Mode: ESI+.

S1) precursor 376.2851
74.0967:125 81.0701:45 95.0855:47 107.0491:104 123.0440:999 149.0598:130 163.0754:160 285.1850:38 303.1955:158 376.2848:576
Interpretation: Composition C23H38NO3+; not identified further. Likely class: Phenols. Eluted at 7.8 min.
Peaks:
- 74.0967: C4H12N+
- 81.0701: C6H9+
- 95.0855: C7H11+
- 107.0491: C7H7O+
- 123.0440: C7H7O2+
- 149.0598: C9H9O2+
- 163.0754: C10H11O2+
- 303.1955: C19H27O3+ (loss of C4H11N)
- 376.2848: C23H38NO3+ precursor

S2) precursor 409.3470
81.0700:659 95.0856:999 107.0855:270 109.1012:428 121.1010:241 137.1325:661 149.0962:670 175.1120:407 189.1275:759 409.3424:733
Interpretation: No confident match or formula. Eluted at 7.8 min.

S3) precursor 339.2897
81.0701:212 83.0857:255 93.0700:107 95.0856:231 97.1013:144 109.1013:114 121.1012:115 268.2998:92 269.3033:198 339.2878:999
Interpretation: Composition C21H39O3+; not identified further. Likely class: Glycerolipids. Eluted at 7.8 min.
Peaks:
- 81.0701: C6H9+
- 83.0857: C6H11+
- 93.0700: C7H9+
- 95.0856: C7H11+
- 97.1013: C7H13+
- 109.1013: C8H13+
- 339.2878: C21H39O3+ precursor

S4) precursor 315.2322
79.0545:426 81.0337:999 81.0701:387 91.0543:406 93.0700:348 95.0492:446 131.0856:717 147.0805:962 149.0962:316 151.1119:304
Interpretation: Composition C21H31O2+; not identified further. Eluted at 7.8 min.
Peaks:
- 79.0545: C6H7+
- 81.0337: C5H5O+
- 81.0701: C6H9+
- 91.0543: C7H7+
- 93.0700: C7H9+
- 95.0492: C6H7O+
- 131.0856: C10H11+
- 147.0805: C10H11O+
- 149.0962: C10H13O+
- 151.1119: C10H15O+

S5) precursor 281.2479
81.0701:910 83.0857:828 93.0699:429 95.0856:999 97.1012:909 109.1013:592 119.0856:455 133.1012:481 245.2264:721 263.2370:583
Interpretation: Composition C18H33O2+; not identified further. Eluted at 7.8 min.
Peaks:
- 81.0701: C6H9+
- 83.0857: C6H11+
- 93.0699: C7H9+
- 95.0856: C7H11+
- 97.1012: C7H13+
- 109.1013: C8H13+
- 119.0856: C9H11+
- 133.1012: C10H13+
- 245.2264: C18H29+ (loss of 2 H2O)
- 263.2370: C18H31O+ (loss of H2O)

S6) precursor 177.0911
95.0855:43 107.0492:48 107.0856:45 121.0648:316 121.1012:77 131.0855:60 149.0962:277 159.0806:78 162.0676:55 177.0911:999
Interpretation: Composition C11H13O2+; not identified further. Possibly formed in the source. Eluted at 7.8 min.
Peaks:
- 95.0855: C7H11+ (loss of C4H2O2)
- 107.0492: C7H7O+ (loss of C4H6O)
- 107.0856: C8H11+ (loss of C3H2O2)
- 121.0648: C8H9O+ (loss of C3H4O)
- 131.0855: C10H11+ (loss of CH2O2)
- 149.0962: C10H13O+ (loss of CO)
- 159.0806: C11H11O+ (loss of H2O)
- 162.0676: C10H10O2+•
- 177.0911: C11H13O2+ precursor

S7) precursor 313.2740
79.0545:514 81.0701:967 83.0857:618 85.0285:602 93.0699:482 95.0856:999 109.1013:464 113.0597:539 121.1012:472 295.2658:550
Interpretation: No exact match. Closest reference: FA 18:1;O2 ([M+H-H2O]+ 297.2424), shifted by +16.0313 (+CH4). That gives C19H37O3+. Treat the relationship as a lead only. Eluted at 7.8 min.
Peaks:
- 79.0545: C6H7+
- 81.0701: C6H9+
- 83.0857: C6H11+
- 93.0699: C7H9+
- 95.0856: C7H11+
- 109.1013: C8H13+

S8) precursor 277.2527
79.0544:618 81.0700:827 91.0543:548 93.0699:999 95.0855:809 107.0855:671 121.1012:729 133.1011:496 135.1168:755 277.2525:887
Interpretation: Composition C19H33O+; not identified further. Eluted at 7.8 min.
Peaks:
- 79.0544: C6H7+
- 81.0700: C6H9+
- 91.0543: C7H7+
- 93.0699: C7H9+
- 95.0855: C7H11+
- 107.0855: C8H11+
- 133.1011: C10H13+
- 277.2525: C19H33O+ precursor

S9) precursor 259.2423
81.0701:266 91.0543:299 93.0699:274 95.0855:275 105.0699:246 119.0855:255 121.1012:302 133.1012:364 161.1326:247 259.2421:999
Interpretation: Composition C19H31+; not identified further. Eluted at 7.8 min.
Peaks:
- 81.0701: C6H9+
- 91.0543: C7H7+
- 93.0699: C7H9+
- 95.0855: C7H11+
- 105.0699: C8H9+
- 119.0855: C9H11+
- 133.1012: C10H13+
- 161.1326: C12H17+ (loss of C7H14)
- 259.2421: C19H31+ precursor

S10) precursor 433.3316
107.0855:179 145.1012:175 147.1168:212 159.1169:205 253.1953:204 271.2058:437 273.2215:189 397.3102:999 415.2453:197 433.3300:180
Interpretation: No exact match. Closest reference: Hecogenin, CC1CCC2(OC1)OC1CC3C4CCC5CC(O)CCC5(C)C4CC(=O)C3(C)C1C2C ([M+H]+ 431.3156), shifted by +2.0157 (+H2). That gives C27H44O4 ([M+H]+). The scaffold is a hypothesis. Eluted at 7.9 min.
Peaks:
- 107.0855: C8H11+
- 145.1012: C11H13+
- 147.1168: C11H15+
- 159.1169: C12H15+
- 271.2058: C19H27O+
- 397.3102: C27H41O2+ (loss of 2 H2O)
- 433.3300: C27H45O4+ precursor

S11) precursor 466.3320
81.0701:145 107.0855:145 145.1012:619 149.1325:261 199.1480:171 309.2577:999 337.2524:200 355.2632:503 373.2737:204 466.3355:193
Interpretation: Composition C30H44NO3+; not identified further. Likely class: Steroids and steroid derivatives. Eluted at 7.9 min.
Peaks:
- 81.0701: C6H9+
- 107.0855: C8H11+
- 145.1012: C11H13+
- 149.1325: C11H17+
- 199.1480: C15H19+
- 309.2577: C23H33+
- 337.2524: C24H33O+
- 355.2632: C24H35O2+
- 373.2737: C24H37O3+ (loss of C6H7N)
- 466.3355: C30H44NO3+ precursor

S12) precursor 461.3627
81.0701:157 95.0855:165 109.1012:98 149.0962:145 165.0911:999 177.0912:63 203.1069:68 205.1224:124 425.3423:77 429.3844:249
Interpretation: Composition C29H49O4+; not identified further. Eluted at 7.9 min.
Peaks:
- 81.0701: C6H9+
- 95.0855: C7H11+
- 109.1012: C8H13+
- 149.0962: C10H13O+
- 165.0911: C10H13O2+
- 177.0912: C11H13O2+
- 203.1069: C13H15O2+
- 205.1224: C13H17O2+
- 425.3423: C29H45O2+ (loss of 2 H2O)

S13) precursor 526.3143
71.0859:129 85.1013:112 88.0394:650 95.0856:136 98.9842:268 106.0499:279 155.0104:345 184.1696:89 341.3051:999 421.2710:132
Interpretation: Lipid LPS 18:0 (C24H48NO9P, [M+H]+); chains and positions are not fixed. Eluted at 7.9 min.
Peaks:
- 71.0859: C5H11+
- 85.1013: C6H13+
- 88.0394: C3H6NO2+
- 95.0856: C7H11+
- 98.9842: H4O4P+
- 106.0499: C3H8NO3+
- 155.0104: C3H8O5P+
- 184.1696: C11H22NO+
- 341.3051: C21H41O3+
- 421.2710: C21H42O6P+

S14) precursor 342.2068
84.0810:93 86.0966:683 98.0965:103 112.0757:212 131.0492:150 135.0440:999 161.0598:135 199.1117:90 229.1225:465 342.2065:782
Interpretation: Composition C21H28NO3+; not identified further. Eluted at 7.9 min.
Peaks:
- 84.0810: C5H10N+
- 86.0966: C5H12N+
- 98.0965: C6H12N+
- 112.0757: C6H10NO+
- 131.0492: C9H7O+
- 135.0440: C8H7O2+
- 161.0598: C10H9O2+
- 199.1117: C14H15O+
- 229.1225: C15H17O2+
- 342.2065: C21H28NO3+ precursor

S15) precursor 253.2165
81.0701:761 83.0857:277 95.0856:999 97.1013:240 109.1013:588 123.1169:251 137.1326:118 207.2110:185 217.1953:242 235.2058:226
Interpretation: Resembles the [M+H]+ spectrum of FA 20:2 (m/z 309.2788); the precursor differs by -C4H8. Formula C16H28O2, [M+H]+. Probably C4H8 fewer (shorter chain); the site is not known. Eluted at 7.9 min.
Peaks:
- 81.0701: C6H9+
- 83.0857: C6H11+
- 95.0856: C7H11+
- 97.1013: C7H13+
- 109.1013: C8H13+
- 123.1169: C9H15+
- 137.1326: C10H17+
- 217.1953: C16H25+ (loss of 2 H2O)
- 235.2058: C16H27O+ (loss of H2O)

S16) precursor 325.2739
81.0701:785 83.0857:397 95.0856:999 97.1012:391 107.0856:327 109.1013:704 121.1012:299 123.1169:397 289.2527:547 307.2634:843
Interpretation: Composition C20H37O3+; not identified further. Eluted at 7.9 min.
Peaks:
- 81.0701: C6H9+
- 83.0857: C6H11+
- 95.0856: C7H11+
- 97.1012: C7H13+
- 107.0856: C8H11+
- 109.1013: C8H13+
- 123.1169: C9H15+
- 289.2527: C20H33O+ (loss of 2 H2O)
- 307.2634: C20H35O2+ (loss of H2O)

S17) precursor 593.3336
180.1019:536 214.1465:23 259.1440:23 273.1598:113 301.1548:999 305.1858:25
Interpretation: Composition C33H45N4O6+; not identified further. Likely class: Tetrapyrroles and derivatives. Eluted at 8.0 min.
Peaks:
- 180.1019: C10H14NO2+
- 273.1598: C16H21N2O2+
- 301.1548: C17H21N2O3+

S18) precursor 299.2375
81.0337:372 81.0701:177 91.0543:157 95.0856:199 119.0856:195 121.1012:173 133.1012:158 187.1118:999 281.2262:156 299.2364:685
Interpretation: Composition C21H31O+; not identified further. Eluted at 8.0 min.
Peaks:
- 81.0337: C5H5O+
- 81.0701: C6H9+
- 91.0543: C7H7+
- 95.0856: C7H11+
- 119.0856: C9H11+
- 133.1012: C10H13+
- 187.1118: C13H15O+
- 281.2262: C21H29+ (loss of H2O)
- 299.2364: C21H31O+ precursor

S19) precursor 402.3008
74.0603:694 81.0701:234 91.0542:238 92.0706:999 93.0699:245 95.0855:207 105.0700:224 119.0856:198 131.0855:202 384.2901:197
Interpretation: Composition C25H40NO3+; not identified further. Eluted at 8.0 min.
Peaks:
- 74.0603: C3H8NO+
- 81.0701: C6H9+
- 91.0542: C7H7+
- 92.0706: C3H10NO2+
- 93.0699: C7H9+
- 95.0855: C7H11+
- 105.0700: C8H9+
- 119.0856: C9H11+
- 131.0855: C10H11+
- 384.2901: C25H38NO2+ (loss of H2O)

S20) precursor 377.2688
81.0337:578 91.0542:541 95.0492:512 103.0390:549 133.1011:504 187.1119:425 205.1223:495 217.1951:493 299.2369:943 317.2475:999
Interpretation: Composition C23H37O4+; not identified further. Eluted at 8.0 min.
Peaks:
- 81.0337: C5H5O+
- 91.0542: C7H7+
- 95.0492: C6H7O+
- 103.0390: C4H7O3+
- 133.1011: C10H13+
- 187.1119: C13H15O+
- 205.1223: C13H17O2+
- 217.1951: C16H25+
- 299.2369: C21H31O+ (loss of C2H6O3)
- 317.2475: C21H33O2+ (loss of C2H4O2)

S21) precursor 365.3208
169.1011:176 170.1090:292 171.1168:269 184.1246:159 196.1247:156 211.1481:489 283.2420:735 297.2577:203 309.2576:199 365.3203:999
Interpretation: Tentative composition C27H41+. Eluted at 8.0 min.
Peaks:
- 169.1011: C13H13+
- 170.1090: C13H14+•
- 171.1168: C13H15+
- 184.1246: C14H16+•
- 196.1247: C15H16+•
- 211.1481: C16H19+
- 283.2420: C21H31+ (loss of C6H10)
- 297.2577: C22H33+ (loss of C5H8)
- 309.2576: C23H33+ (loss of C4H8)
- 365.3203: C27H41+ precursor

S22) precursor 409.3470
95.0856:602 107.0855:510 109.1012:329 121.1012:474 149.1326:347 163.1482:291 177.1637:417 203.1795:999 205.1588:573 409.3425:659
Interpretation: Unknown. Eluted at 8.0 min.

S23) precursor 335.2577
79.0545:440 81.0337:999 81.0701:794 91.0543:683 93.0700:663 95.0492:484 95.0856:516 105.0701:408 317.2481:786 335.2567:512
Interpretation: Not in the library, but it fragments like 14-(hydroxymethyl)-5,9-dimethyltetracyclo[11.2.1.0,.0,]hexadecan-5-ol (CC1(O)CCCC2(C)C1CCC13CC(CO)C(CCC12)C3) offset by +42.0106 = +C2H2O. So [M+H]+ of C21H34O3. The link is tentative. Eluted at 8.1 min.
Peaks:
- 79.0545: C6H7+
- 81.0337: C5H5O+
- 81.0701: C6H9+
- 91.0543: C7H7+
- 93.0700: C7H9+
- 95.0492: C6H7O+
- 95.0856: C7H11+
- 105.0701: C8H9+
- 335.2567: C21H35O3+ precursor

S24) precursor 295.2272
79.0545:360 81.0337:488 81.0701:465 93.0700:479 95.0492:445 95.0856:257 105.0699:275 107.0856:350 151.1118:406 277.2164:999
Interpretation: Composition C18H31O3+; not identified further. Eluted at 8.1 min.
Peaks:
- 79.0545: C6H7+
- 81.0337: C5H5O+
- 81.0701: C6H9+
- 93.0700: C7H9+
- 95.0492: C6H7O+
- 95.0856: C7H11+
- 105.0699: C8H9+
- 107.0856: C8H11+
- 151.1118: C10H15O+
- 277.2164: C18H29O2+ (loss of H2O)

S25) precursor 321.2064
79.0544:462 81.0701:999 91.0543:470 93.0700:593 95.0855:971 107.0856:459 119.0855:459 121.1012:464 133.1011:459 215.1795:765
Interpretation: Composition C19H29O4+; not identified further. Eluted at 8.1 min.
Peaks:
- 79.0544: C6H7+
- 81.0701: C6H9+
- 91.0543: C7H7+
- 93.0700: C7H9+
- 95.0855: C7H11+
- 107.0856: C8H11+
- 119.0855: C9H11+
- 133.1011: C10H13+
- 215.1795: C16H23+

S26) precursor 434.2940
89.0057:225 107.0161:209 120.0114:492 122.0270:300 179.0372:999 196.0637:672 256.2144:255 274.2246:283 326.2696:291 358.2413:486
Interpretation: Ion C22H44NO5S+, likely [M+H]+ of C22H43NO5S; structure open. Eluted at 8.1 min.
Peaks:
- 89.0057: C3H5OS+
- 107.0161: C3H7O2S+
- 120.0114: C3H6NO2S+
- 122.0270: C3H8NO2S+
- 179.0372: C6H11O4S+
- 196.0637: C6H14NO4S+
- 326.2696: C19H36NO3+
- 358.2413: C19H36NO3S+ (loss of C3H8O2)
Ranked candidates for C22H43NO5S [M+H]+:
- 0.50 CCCCCCCCCCCCCCCC(=O)NC(CSCC(O)CO)C(=O)O
- 0.09 CCCCCCCCCCCCCCCC(=O)NC(CSC(CO)CO)C(=O)O
- 0.41 none of these

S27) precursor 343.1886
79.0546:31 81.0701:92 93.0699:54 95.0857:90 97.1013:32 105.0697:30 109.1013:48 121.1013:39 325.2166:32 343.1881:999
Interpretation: Composition C19H28NaO4+; not identified further. Another ion of the same compound would help confirm this. Eluted at 8.1 min.
Peaks:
- 79.0546: C6H7+
- 81.0701: C6H9+
- 93.0699: C7H9+
- 95.0857: C7H11+
- 97.1013: C7H13+
- 105.0697: C8H9+
- 109.1013: C8H13+
- 343.1881: C19H28NaO4+ precursor

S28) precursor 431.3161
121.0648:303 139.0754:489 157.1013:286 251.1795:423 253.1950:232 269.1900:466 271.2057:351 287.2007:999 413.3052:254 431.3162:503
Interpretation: Tentative: Ruscogenin (C27H42O4, [M+H]+), CC1CCC2(OC1)OC1CC3C4CC=C5CC(O)CC(O)C5(C)C4CCC3(C)C1C2C, or a close isomer. The isomer Hecogenin (CC1CCC2(OC1)OC1CC3C4CCC5CC(O)CCC5(C)C4CC(=O)C3(C)C1C2C) fits about as well. Eluted at 8.1 min.
Peaks:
- 121.0648: C8H9O+
- 139.0754: C8H11O2+
- 157.1013: C12H13+
- 269.1900: C19H25O+
- 287.2007: C19H27O2+
- 431.3162: C27H43O4+ precursor

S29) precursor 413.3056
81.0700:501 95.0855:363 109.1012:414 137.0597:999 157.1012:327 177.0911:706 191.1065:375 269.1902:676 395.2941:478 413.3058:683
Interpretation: Composition C27H41O3+; not identified further. Possibly an in-source product of S28. Eluted at 8.1 min.
Peaks:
- 81.0700: C6H9+
- 95.0855: C7H11+
- 109.1012: C8H13+
- 137.0597: C8H9O2+
- 157.1012: C12H13+
- 177.0911: C11H13O2+
- 191.1065: C12H15O2+
- 269.1902: C19H25O+
- 395.2941: C27H39O2+ (loss of H2O)
- 413.3058: C27H41O3+ precursor

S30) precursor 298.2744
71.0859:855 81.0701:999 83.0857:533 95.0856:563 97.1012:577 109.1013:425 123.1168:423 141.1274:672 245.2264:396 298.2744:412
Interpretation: Composition C18H36NO2+; not identified further. Eluted at 8.1 min.
Peaks:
- 71.0859: C5H11+
- 81.0701: C6H9+
- 83.0857: C6H11+
- 95.0856: C7H11+
- 97.1012: C7H13+
- 109.1013: C8H13+
- 123.1168: C9H15+
- 141.1274: C9H17O+
- 245.2264: C18H29+ (loss of 2 H2O + NH3)
- 298.2744: C18H36NO2+ precursor

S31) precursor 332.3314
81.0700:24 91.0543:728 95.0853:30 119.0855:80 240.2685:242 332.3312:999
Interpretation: Composition C23H42N+; not identified further. Eluted at 8.1 min.
Peaks:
- 91.0543: C7H7+
- 95.0853: C7H11+
- 119.0855: C9H11+
- 240.2685: C16H34N+ (loss of C7H8)
- 332.3312: C23H42N+ precursor

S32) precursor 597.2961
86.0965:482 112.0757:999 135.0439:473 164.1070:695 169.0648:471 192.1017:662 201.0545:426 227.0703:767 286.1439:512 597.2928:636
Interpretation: Ion C36H41N2O6+, likely [M+H]+ of C36H40N2O6; structure open. Likely class: Benzodioxoles. Eluted at 8.2 min.
Peaks:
- 86.0965: C5H12N+
- 112.0757: C6H10NO+
- 135.0439: C8H7O2+
- 164.1070: C10H14NO+
- 169.0648: C12H9O+
- 192.1017: C11H14NO2+
- 201.0545: C12H9O3+
- 227.0703: C14H11O3+
- 286.1439: C17H20NO3+
- 597.2928: C36H41N2O6+ precursor

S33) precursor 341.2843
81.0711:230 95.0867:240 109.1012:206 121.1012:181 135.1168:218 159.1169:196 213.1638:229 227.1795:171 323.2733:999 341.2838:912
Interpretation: Composition C24H37O+; not identified further. Eluted at 8.2 min.
Peaks:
- 109.1012: C8H13+
- 159.1169: C12H15+
- 213.1638: C16H21+
- 227.1795: C17H23+
- 323.2733: C24H35+ (loss of H2O)
- 341.2838: C24H37O+ precursor
Ranked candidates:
- 0.04 CC(CCC=O)C1CCC2C3CCC4CC(O)CCC4(C)C3=CCC12C as [M+H-H2O]+
- 0.03 CC(=O)CCCC1CCC2C3CC=C4CC(O)CCC4(C)C3CCC12C as [M+H-H2O]+
- 0.03 Lithocholic acid, CC(CCC(=O)O)C1CCC2C3CCC4CC(O)CCC4(C)C3CCC12C as [M+H-2H2O]+
- 0.90 none of these

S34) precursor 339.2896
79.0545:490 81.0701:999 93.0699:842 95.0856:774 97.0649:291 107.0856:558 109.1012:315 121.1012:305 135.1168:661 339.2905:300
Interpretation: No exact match. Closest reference: FA 20:2 ([M+H]+ 309.2788), shifted by +30.0106 (+CH2O). Likely C21H38O3, observed as [M+H]+. The formula is firmer than the structure. Eluted at 8.2 min.
Peaks:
- 79.0545: C6H7+
- 81.0701: C6H9+
- 93.0699: C7H9+
- 95.0856: C7H11+
- 97.0649: C6H9O+
- 107.0856: C8H11+
- 109.1012: C8H13+
- 339.2905: C21H39O3+ precursor

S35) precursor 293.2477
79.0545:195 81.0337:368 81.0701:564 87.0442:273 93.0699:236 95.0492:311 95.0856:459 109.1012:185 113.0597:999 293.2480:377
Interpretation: Composition C19H33O2+; not identified further. Eluted at 8.2 min.
Peaks:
- 79.0545: C6H7+
- 81.0337: C5H5O+
- 81.0701: C6H9+
- 87.0442: C4H7O2+
- 93.0699: C7H9+
- 95.0492: C6H7O+
- 95.0856: C7H11+
- 109.1012: C8H13+
- 113.0597: C6H9O2+
- 293.2480: C19H33O2+ precursor
Ranked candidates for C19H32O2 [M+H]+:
- 0.08 1-hydroxynonadeca-2,5,10-trien-4-one, CCCCCCCCC=CCCCC=CC(=O)C=CCO
- 0.92 none of these

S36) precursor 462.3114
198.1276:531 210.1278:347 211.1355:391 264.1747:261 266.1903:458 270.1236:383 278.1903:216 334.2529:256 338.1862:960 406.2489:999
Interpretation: [M+H]+, C29H39N3O2, c1c(CC=C(C)C)cc2c(CC3NC(=O)C(C)NC3=O)c(C(C)(C)C=C)[nH]c2c1CC=C(C)C, echinulin [level 2]. Eluted at 8.3 min.
Peaks:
- 198.1276: C14H16N+
- 210.1278: C15H16N+
- 211.1355: C15H17N+•
- 264.1747: C19H22N+
- 266.1903: C19H24N+
- 270.1236: C15H16N3O2+
- 278.1903: C20H24N+
- 334.2529: C24H32N+
- 338.1862: C20H24N3O2+
- 406.2489: C25H32N3O2+ (loss of C4H8)

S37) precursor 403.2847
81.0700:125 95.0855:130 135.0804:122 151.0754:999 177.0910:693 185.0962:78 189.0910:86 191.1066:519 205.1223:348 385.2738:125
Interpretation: Composition C25H39O4+; not identified further. Likely class: Prenol lipids. Eluted at 8.3 min.
Peaks:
- 81.0700: C6H9+
- 95.0855: C7H11+
- 135.0804: C9H11O+
- 151.0754: C9H11O2+
- 177.0910: C11H13O2+
- 185.0962: C13H13O+
- 189.0910: C12H13O2+
- 191.1066: C12H15O2+
- 205.1223: C13H17O2+
- 385.2738: C25H37O3+ (loss of H2O)

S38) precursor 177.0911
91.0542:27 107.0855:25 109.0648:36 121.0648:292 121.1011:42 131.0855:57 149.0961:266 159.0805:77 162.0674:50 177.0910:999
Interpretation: Composition C11H13O2+; not identified further. Possibly formed in the source. Co-elutes with S37, which gives this ion as a fragment: possibly formed in the source. Eluted at 8.3 min.
Peaks:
- 91.0542: C7H7+ (loss of C4H6O2)
- 107.0855: C8H11+ (loss of C3H2O2)
- 109.0648: C7H9O+ (loss of C4H4O)
- 121.0648: C8H9O+ (loss of C3H4O)
- 131.0855: C10H11+ (loss of CH2O2)
- 149.0961: C10H13O+ (loss of CO)
- 159.0805: C11H11O+ (loss of H2O)
- 162.0674: C10H10O2+•
- 177.0910: C11H13O2+ precursor

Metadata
Organisms in the study include: Homo sapiens, Solanum lycopersicum
Acquired on: Q Exactive
Study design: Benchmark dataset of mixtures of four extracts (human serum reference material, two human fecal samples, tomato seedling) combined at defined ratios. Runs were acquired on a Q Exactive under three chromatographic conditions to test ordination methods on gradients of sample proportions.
Sample: method: C18-polar chromatography, positive mode, Q Exactive; material: mixture of extracts; extract: 70/30 methanol/water, SPE; group: mixture percent fecal 1_fecal 2_tomato_serum: 50_50_0_0
Study: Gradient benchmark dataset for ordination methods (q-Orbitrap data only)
